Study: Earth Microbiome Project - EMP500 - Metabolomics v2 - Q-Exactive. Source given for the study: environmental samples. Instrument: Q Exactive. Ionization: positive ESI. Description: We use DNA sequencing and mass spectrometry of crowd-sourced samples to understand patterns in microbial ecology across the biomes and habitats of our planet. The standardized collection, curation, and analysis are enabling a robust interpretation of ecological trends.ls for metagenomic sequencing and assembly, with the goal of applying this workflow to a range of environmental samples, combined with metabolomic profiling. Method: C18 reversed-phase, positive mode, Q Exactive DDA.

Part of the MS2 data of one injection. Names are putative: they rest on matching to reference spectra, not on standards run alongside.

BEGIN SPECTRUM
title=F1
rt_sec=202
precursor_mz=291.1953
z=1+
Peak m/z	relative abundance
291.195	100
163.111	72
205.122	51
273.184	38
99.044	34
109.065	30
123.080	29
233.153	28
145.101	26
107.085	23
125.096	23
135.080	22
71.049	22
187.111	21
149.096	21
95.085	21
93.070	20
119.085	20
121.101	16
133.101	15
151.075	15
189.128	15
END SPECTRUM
Ion formula C18H27O3+; adduct and structure open. Estimated probability 1.00.

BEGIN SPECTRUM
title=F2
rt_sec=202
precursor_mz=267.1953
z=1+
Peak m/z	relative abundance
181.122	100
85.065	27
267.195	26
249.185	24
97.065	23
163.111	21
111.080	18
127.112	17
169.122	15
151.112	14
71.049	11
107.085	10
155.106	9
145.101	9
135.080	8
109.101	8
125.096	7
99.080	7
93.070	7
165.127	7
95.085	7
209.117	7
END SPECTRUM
Ion formula C16H27O3+; adduct and structure open. Estimated probability 0.98.

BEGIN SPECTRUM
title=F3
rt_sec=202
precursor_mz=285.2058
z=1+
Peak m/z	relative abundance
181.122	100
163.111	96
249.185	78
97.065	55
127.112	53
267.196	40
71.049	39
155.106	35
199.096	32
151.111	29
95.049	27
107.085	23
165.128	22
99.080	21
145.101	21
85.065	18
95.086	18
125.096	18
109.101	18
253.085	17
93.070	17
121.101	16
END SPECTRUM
Main product ions: 249.185 C16H25O2+, 181.122 C11H17O2+, 127.112 C8H15O+, 97.065 C6H9O+. Ion formula C16H29O4+; adduct and structure open. Estimated probability 0.93.

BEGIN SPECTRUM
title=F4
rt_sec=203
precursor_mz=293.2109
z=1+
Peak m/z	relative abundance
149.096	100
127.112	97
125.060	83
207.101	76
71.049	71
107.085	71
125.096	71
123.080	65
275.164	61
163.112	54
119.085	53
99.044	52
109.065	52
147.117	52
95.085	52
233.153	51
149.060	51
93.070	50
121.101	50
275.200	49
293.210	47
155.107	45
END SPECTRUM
Ion formula C18H29O3+; adduct and structure open. Estimated probability 1.00.

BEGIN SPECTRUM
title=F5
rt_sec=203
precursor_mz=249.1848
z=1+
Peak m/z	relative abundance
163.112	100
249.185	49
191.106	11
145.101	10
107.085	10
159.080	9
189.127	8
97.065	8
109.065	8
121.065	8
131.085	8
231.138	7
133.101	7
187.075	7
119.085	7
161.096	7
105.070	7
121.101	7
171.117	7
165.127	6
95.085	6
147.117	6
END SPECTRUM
Fragments: 191.106 C12H15O2+, 163.112 C11H15O+, 145.101 C11H13+, 107.085 C8H11+. Ion formula C16H25O2+; adduct and structure open. Estimated probability 0.99. May be an in-source fragment of F2.

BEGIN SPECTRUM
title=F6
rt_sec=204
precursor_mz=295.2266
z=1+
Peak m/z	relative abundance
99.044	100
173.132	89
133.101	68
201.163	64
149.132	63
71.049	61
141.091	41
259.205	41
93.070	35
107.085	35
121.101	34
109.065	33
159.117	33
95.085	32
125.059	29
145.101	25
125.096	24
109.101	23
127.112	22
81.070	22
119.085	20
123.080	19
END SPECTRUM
Ion formula C18H31O3+; adduct and structure open. Estimated probability 1.00.

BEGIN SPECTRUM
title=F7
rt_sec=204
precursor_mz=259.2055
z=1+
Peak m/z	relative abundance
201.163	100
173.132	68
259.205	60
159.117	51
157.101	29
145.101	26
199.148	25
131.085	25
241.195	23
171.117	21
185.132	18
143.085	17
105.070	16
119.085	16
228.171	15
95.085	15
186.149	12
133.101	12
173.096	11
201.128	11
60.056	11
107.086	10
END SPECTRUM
Fragment formulas: 201.163 C15H21+, 173.132 C13H17+, 159.117 C12H15+. Ion formula C18H27O+; adduct and structure open. Estimated probability 1.00.

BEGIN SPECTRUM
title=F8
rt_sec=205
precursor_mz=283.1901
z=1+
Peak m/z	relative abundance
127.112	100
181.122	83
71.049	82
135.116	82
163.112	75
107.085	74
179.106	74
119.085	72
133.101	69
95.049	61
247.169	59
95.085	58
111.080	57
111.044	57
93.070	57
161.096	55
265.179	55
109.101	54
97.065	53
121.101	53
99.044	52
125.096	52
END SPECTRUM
Main product ions: 181.122 C11H17O2+, 127.112 C8H15O+, 71.049 C4H7O+. Ion C16H27O4+, likely [M+H]+ of C16H26O4; structure open. Estimated probability 0.92.
Possible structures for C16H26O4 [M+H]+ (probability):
CC1CCC2C(C)C(C)OC3OC4(C)CCC1C32OO4 (0.15)
CCCC12CCC3C(C)CCC4CCOC(O1)C43OO2 (0.06)
none of these (0.79)

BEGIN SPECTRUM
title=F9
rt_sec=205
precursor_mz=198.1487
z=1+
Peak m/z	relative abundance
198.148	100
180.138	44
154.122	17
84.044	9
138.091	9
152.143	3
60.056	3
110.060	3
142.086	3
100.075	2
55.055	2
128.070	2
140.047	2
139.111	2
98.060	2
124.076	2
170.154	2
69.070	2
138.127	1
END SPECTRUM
Ion formula C11H20NO2+; adduct and structure open. Estimated probability 1.00.

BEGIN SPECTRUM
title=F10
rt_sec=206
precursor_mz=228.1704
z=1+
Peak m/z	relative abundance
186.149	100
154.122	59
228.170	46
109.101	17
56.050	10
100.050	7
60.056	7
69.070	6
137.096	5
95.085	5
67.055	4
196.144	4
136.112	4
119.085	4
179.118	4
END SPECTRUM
Ion formula C11H22N3O2+; adduct and structure open. Estimated probability 0.99.

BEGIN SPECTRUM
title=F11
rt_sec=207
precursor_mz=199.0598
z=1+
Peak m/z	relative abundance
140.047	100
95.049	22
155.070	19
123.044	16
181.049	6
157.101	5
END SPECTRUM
Level 2: Syringic acid | C9H10O5 | [M+H]+ | O(C)c1cc(C(=O)O)cc(OC)c1O

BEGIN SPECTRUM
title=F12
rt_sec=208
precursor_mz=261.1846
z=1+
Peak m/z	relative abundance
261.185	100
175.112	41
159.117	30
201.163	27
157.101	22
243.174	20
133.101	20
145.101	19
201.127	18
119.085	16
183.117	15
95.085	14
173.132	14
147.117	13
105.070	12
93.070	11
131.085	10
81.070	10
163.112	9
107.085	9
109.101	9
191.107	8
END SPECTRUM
Ion formula C17H25O2+; adduct and structure open. Estimated probability 0.99.

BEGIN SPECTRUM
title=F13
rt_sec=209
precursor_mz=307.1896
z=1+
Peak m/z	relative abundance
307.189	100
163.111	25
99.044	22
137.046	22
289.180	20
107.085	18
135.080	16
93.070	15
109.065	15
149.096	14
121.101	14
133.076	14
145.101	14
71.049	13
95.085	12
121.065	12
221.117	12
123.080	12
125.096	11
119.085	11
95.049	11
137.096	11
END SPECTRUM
Fragments: 163.111 C11H15O+, 99.044 C5H7O2+. Ion formula C18H27O4+; adduct and structure open. Estimated probability 0.97.

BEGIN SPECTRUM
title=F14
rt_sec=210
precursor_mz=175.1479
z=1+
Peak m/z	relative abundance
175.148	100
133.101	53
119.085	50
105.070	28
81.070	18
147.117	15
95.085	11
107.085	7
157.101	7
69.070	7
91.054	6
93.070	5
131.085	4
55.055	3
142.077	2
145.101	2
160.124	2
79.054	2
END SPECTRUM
Ion formula C13H19+; adduct and structure open. Estimated probability 1.00.
Possible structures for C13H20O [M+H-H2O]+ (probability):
2,5,5-trimethyl-1,3,6,7-tetrahydronaphthalen-2-ol, CC1(O)CC=C2C(=CCCC2(C)C)C1 (0.12)
CC1=CC2=CC(O)CC(C)(C)C2CC1 (in silico) (0.03)
none of these (0.85)

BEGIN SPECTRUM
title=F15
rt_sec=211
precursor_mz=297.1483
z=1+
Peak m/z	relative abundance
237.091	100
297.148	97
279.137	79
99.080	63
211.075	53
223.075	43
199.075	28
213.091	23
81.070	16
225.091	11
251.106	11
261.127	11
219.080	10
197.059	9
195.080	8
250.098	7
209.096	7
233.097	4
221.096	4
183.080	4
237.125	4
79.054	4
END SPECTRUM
Ion formula C19H21O3+; adduct and structure open. Estimated probability 1.00.

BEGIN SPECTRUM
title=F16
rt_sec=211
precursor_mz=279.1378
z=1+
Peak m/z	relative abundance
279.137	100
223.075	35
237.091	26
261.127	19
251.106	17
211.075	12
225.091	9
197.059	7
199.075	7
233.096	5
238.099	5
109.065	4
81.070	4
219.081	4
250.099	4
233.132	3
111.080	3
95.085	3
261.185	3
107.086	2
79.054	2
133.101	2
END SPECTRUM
Ion formula C19H19O2+; adduct and structure open. Estimated probability 1.00.

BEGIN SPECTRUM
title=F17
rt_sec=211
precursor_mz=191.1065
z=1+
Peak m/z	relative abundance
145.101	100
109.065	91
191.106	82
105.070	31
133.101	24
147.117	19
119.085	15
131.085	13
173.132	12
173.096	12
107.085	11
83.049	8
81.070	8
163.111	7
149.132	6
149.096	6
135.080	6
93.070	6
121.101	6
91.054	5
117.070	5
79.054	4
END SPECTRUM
Ion formula C12H15O2+; adduct and structure open. Estimated probability 1.00.

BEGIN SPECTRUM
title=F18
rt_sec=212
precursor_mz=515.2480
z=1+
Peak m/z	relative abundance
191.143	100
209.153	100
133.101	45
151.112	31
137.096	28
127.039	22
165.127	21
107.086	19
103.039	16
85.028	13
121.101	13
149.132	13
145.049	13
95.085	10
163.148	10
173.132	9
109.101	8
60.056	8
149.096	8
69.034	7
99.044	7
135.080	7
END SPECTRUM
Ion formula C25H39O11+; adduct and structure open. Estimated probability 1.00.

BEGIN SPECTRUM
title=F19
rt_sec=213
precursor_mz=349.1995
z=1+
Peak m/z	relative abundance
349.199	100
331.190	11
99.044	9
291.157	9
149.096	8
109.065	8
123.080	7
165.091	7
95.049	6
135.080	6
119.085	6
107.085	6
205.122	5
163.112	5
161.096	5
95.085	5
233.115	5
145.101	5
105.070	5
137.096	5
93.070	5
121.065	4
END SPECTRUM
Main product ions: 331.190 C20H27O4+, 149.096 C10H13O+, 109.065 C7H9O+, 99.044 C5H7O2+. Ion formula C20H29O5+; adduct and structure open. Estimated probability 0.99.

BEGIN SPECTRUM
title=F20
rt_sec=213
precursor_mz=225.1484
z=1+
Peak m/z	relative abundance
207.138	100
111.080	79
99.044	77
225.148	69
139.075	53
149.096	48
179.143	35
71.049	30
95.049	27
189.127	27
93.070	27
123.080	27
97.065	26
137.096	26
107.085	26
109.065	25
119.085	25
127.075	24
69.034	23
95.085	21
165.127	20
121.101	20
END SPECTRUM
Assigned ions: 207.138 C13H19O2+, 111.080 C7H11O+, 99.044 C5H7O2+. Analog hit: 2-(6-hydroxy-6-methyloctyl)-2H-furan-5-one | CCC(C)(O)CCCCCC1C=CC(=O)O1 | [M+H-H2O]+ | delta +15.9949 | +O. Ion formula C13H21O3+. The scaffold is a hypothesis.

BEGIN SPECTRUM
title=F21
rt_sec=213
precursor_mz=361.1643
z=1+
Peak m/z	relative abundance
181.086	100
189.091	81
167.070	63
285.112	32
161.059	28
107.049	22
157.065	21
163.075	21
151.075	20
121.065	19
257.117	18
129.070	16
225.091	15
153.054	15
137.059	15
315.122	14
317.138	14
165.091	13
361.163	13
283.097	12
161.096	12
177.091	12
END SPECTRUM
Ion formula C20H25O6+; adduct and structure open. Estimated probability 1.00.

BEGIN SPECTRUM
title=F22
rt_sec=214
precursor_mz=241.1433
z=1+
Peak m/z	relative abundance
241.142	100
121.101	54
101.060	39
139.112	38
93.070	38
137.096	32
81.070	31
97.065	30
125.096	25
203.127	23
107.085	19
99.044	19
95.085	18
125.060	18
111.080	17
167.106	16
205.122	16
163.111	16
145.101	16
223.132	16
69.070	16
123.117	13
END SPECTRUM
Fragments: 139.112 C9H15O+, 137.096 C9H13O+, 121.101 C9H13+, 101.060 C5H9O2+, 93.070 C7H9+, 81.070 C6H9+. Ion formula C13H21O4+; adduct and structure open. Estimated probability 0.98.
Possible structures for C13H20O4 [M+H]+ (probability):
C#CCOC(=O)CCCCCCCCC(=O)O (in silico) (0.12)
none of these (0.88)

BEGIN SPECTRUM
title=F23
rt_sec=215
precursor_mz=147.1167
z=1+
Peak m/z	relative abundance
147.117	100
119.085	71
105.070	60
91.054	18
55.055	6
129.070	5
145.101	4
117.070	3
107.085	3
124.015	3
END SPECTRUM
Peaks explained: 119.085 C9H11+, 105.070 C8H9+, 91.054 C7H7+, 55.055 C4H7+. Ion formula C11H15+; adduct and structure open. Estimated probability 1.00.

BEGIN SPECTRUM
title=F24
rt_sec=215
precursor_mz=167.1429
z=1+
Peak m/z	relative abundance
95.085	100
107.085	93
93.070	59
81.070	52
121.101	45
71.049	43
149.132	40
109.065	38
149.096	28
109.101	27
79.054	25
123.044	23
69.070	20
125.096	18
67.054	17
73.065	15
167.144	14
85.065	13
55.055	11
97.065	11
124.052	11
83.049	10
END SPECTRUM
Ion formula C11H19O+; adduct and structure open. Estimated probability 1.00.

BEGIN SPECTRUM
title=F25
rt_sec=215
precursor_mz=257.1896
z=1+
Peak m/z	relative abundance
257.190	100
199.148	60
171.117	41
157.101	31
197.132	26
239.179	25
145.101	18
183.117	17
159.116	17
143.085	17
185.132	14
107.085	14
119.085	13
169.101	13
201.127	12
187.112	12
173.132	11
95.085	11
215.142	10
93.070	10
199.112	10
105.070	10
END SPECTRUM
Ion formula C18H25O+; adduct and structure open. Estimated probability 0.99.
Possible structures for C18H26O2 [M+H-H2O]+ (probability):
CC(=O)C=CC=C(C)C=CC1=C(C)C(O)CCC1(C)C (0.15)
CC(=O)C=CC=C(C)C=CC1=C(C)CCC(O)C1(C)C (in silico) (0.05)
CC(=O)C=CC=C(C)C=CC1C(C)=CC(O)CC1(C)C (0.03)
none of these (0.77)
